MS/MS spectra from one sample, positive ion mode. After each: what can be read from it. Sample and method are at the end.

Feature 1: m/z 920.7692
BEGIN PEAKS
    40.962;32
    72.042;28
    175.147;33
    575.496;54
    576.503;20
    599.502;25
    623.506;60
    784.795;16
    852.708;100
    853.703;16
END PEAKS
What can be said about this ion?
Ion formula C59H102NO6+; adduct and structure open.
Peak formulas, by exact mass: 853.703 C58H93O4+; 852.708 C54H94NO6+; 623.506 C41H67O4+; 599.502 C39H67O4+; 175.147 C13H19+

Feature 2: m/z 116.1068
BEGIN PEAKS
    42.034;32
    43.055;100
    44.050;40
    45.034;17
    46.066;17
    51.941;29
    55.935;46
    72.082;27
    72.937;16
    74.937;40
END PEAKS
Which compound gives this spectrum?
Ion formula C6H14NO+; adduct and structure open.
Peak formulas, by exact mass: 46.066 C2H8N+; 45.034 C2H5O+; 44.050 C2H6N+; 43.055 C3H7+; 42.034 C2H4N+

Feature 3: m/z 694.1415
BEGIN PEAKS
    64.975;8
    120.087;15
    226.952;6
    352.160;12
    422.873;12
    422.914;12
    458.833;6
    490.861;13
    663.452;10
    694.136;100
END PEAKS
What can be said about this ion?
No confident match or formula.

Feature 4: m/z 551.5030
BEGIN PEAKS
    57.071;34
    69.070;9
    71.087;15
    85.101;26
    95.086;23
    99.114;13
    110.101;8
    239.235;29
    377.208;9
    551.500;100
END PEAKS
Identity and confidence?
Ion formula C35H67O4+; adduct and structure open. Class: Glycerolipids.
Peak formulas, by exact mass: 551.500 C35H67O4+ (precursor); 239.235 C16H31O+; 95.086 C7H11+; 85.101 C6H13+; 69.070 C5H9+; 57.071 C4H9+

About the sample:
Organism: Homo sapiens
MS platform: 6545 Q-TOF LC/MS
Title: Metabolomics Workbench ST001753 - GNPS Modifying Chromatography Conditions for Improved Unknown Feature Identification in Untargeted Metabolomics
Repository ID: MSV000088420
